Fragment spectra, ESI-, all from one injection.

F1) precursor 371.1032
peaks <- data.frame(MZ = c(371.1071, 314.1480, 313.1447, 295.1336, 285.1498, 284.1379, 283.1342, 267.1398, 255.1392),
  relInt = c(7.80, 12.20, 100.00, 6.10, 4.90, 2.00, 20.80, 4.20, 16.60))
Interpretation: Unknown. Collision energy 27.5.

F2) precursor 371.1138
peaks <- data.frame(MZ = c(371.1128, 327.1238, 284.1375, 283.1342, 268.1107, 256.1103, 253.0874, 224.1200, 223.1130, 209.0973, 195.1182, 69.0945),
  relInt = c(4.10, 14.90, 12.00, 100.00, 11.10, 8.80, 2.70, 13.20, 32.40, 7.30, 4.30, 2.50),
  assignment = c("precursor", "C19H19O5-", NA, "C18H19O3-", "C17H16O3-•", NA, NA, "C16H16O-•", "C16H15O-", "C15H13O-", "C15H15-", NA))
Interpretation: The ion is C20H19O7-. Collision energy 27.5.

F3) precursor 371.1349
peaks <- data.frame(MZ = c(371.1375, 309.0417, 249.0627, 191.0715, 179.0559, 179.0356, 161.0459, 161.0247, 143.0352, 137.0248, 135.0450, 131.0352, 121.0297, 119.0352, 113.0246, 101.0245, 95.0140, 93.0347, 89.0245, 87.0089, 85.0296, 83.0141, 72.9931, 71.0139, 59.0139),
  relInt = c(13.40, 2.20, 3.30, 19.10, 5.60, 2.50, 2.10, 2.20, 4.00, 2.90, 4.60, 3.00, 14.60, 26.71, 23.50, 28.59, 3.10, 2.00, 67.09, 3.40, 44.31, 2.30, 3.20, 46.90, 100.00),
  assignment = c("precursor", NA, NA, "C11H11O3-", "C6H11O6-", NA, "C6H9O5-", NA, "C6H7O4-", NA, "C8H7O2-", "C5H7O4-", NA, "C4H7O4-", "C5H5O3-", "C4H5O3-", "C5H3O2-", NA, "C3H5O3-", "C3H3O3-", "C4H5O2-", "C4H3O2-", "C2HO3-", "C3H3O2-", "C2H3O2-"))
Interpretation: Level 3: related to the [M-H]- ion of Hydroxytyrosol 1-O-glucoside, OCC1OC(OCCc2ccc(O)c(O)c2)C(O)C(O)C1O, with +C3H4O (+56.0262 Da). Formula C17H24O9, [M-H]-. The formula is firmer than the structure. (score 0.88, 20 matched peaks). Collision energy 27.5.

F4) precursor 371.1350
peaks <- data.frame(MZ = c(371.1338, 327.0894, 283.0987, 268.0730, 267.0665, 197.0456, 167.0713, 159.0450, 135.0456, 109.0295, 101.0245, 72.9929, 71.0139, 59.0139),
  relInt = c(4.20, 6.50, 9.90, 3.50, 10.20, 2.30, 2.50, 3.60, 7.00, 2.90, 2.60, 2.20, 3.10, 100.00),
  assignment = c("precursor", NA, NA, NA, "C16H11O4-", NA, NA, NA, "C8H7O2-", NA, NA, NA, NA, "C2H3O2-"))
Interpretation: The ion is C17H23O9-. Collision energy 27.5.

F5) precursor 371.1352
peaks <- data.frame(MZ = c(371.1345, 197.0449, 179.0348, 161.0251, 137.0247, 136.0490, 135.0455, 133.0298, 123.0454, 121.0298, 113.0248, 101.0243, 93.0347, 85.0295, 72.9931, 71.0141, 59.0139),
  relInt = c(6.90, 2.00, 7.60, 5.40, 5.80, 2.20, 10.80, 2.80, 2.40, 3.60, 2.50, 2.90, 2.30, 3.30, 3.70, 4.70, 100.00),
  assignment = c("precursor", NA, NA, NA, NA, NA, "C8H7O2-", NA, "C7H7O2-", NA, "C5H5O3-", "C4H5O3-", NA, "C4H5O2-", "C2HO3-", "C3H3O2-", "C2H3O2-"))
Interpretation: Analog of Hydroxytyrosol 1-O-glucoside (OCC1OC(OCCc2ccc(O)c(O)c2)C(O)C(O)C1O); mass difference +56.0262, +C3H4O. So [M-H]- of C17H24O9. Treat the relationship as a lead only. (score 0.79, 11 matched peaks). Collision energy 27.5.

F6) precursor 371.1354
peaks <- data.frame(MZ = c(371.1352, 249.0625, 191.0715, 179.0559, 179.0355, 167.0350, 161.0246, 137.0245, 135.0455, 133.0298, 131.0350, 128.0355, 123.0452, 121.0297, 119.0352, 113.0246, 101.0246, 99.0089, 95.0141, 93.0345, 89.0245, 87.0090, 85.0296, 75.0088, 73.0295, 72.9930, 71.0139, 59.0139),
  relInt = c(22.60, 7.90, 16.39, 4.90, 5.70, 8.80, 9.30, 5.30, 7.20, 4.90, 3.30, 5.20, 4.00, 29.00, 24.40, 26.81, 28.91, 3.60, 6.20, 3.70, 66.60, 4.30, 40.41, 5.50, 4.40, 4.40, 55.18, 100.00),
  assignment = c("precursor", "C9H13O8-", "C11H11O3-", "C6H11O6-", "C9H7O4-", "C8H7O4-", "C9H5O3-", "C7H5O3-", "C8H7O2-", "C8H5O2-", NA, NA, "C7H7O2-", "C7H5O2-", "C4H7O4-", "C5H5O3-", "C4H5O3-", NA, "C5H3O2-", NA, "C3H5O3-", "C3H3O3-", "C4H5O2-", "C2H3O3-", "C3H5O2-", "C2HO3-", "C3H3O2-", "C2H3O2-"))
Interpretation: Likely formula C17H24O9 ([M-H]-, ion C17H23O9-). Collision energy 27.5.

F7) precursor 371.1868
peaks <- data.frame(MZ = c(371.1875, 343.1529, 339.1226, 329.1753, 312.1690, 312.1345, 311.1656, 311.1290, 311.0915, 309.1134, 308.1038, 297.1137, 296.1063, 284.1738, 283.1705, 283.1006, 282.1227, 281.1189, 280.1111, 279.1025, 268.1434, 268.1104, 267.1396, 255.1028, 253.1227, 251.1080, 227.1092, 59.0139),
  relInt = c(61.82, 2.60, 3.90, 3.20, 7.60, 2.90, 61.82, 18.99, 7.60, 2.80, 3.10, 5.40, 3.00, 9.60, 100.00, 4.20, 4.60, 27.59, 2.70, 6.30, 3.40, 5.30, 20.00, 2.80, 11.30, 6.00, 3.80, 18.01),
  assignment = c("precursor", NA, NA, NA, NA, NA, "C20H23O3-", "C19H19O4-", NA, NA, NA, "C18H17O4-", NA, NA, "C19H23O2-", NA, NA, "C18H17O3-", NA, NA, NA, NA, "C18H19O2-", NA, NA, "C17H15O2-", NA, "C2H3O2-"))
Interpretation: The ion is C22H27O5-. Collision energy 27.5.

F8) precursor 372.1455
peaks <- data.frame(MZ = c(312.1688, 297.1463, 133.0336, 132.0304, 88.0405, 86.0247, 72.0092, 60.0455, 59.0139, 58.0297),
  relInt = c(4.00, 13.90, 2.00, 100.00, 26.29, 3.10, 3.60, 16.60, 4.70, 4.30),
  assignment = c(NA, NA, NA, "C4H6NO4-", "C3H6NO2-", NA, NA, "C2H6NO-", "C2H3O2-", "C2H4NO-"))
Interpretation: Tentative composition C20H22NO6-. Collision energy 27.5.

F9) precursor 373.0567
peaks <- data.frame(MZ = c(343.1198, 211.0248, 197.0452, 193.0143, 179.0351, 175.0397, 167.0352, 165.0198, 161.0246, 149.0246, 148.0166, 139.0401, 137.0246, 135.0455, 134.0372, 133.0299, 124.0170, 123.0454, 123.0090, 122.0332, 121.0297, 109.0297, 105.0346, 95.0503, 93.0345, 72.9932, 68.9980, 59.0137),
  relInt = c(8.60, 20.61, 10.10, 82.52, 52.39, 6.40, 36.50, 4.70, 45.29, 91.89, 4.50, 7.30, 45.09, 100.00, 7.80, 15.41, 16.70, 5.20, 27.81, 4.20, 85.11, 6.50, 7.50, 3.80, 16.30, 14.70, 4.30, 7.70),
  assignment = c(NA, "C9H7O6-", NA, "C9H5O5-", "C9H7O4-", "C10H7O3-", "C8H7O4-", "C8H5O4-", "C9H5O3-", "C8H5O3-", NA, "C7H7O3-", "C7H5O3-", "C8H7O2-", NA, "C8H5O2-", "C6H4O3-•", "C7H7O2-", NA, NA, "C7H5O2-", "C6H5O2-", "C7H5O-", NA, "C6H5O-", "C2HO3-", "C3HO2-", "C2H3O2-"))
Interpretation: The ion is C18H13O9-. Collision energy 27.5.

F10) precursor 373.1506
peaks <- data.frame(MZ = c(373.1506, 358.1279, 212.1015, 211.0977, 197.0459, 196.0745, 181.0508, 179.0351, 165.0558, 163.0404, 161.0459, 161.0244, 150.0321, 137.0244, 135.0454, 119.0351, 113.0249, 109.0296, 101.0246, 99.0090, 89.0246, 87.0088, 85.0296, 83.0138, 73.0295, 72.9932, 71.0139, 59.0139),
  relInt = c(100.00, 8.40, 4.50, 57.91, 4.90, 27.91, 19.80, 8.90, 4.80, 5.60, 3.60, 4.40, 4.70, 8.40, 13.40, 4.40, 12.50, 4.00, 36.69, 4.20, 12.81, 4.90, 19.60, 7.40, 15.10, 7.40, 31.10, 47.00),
  assignment = c("precursor", NA, NA, "C11H15O4-", NA, NA, NA, NA, NA, NA, "C6H9O5-", NA, NA, NA, NA, "C4H7O4-", "C5H5O3-", NA, "C4H5O3-", "C4H3O3-", "C3H5O3-", "C3H3O3-", "C4H5O2-", "C4H3O2-", "C3H5O2-", "C2HO3-", "C3H3O2-", "C2H3O2-"))
Interpretation: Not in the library, but it fragments like 2-[4-(3-hydroxybutyl)phenoxy]-6-(hydroxymethyl)oxane-3,4,5-triol (CC(O)CCc1ccc(OC2OC(CO)C(O)C(O)C2O)cc1) offset by +46.0055 = +CH2O2. Ion C17H25O9-, neutral C17H26O9. The scaffold is a hypothesis. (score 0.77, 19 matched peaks). Collision energy 27.5.

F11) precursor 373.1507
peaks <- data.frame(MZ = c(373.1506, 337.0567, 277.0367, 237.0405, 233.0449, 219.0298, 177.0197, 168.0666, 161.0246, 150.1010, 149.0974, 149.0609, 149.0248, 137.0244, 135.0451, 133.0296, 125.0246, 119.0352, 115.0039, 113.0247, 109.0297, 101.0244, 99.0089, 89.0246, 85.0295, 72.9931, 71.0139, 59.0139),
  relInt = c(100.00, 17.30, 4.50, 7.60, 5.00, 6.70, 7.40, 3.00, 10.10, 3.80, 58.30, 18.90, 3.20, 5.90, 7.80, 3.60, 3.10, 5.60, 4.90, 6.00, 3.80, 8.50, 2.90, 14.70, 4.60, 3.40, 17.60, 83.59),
  assignment = c("precursor", NA, NA, NA, NA, NA, "C9H5O4-", NA, "C9H5O3-", NA, "C10H13O-", "C9H9O2-", NA, "C7H5O3-", "C8H7O2-", "C8H5O2-", NA, "C4H7O4-", "C4H3O4-", "C5H5O3-", "C6H5O2-", "C4H5O3-", NA, "C3H5O3-", "C4H5O2-", "C2HO3-", "C3H3O2-", "C2H3O2-"))
Interpretation: Likely formula C17H26O9 ([M-H]-, ion C17H25O9-). Collision energy 27.5.
Candidates for C17H26O9 [M-H]-, with the chance of each: CC=C1C(OC2OC(CO)C(O)C(O)C2O)OC=C(C(=O)O)C1C(C)C 18% | not listed 82%

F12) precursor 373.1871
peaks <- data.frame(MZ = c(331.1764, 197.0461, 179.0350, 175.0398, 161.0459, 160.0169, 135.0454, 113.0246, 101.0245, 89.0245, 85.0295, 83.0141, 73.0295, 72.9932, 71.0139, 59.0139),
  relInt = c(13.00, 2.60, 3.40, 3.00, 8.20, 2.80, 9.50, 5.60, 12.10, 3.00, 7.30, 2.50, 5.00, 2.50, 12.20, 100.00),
  assignment = c("C16H27O7-", NA, NA, NA, "C6H9O5-", NA, "C8H7O2-", "C5H5O3-", "C4H5O3-", NA, "C4H5O2-", NA, "C3H5O2-", NA, "C3H3O2-", "C2H3O2-"))
Interpretation: Likely formula C18H30O8 ([M-H]-, ion C18H29O8-). Collision energy 27.5.
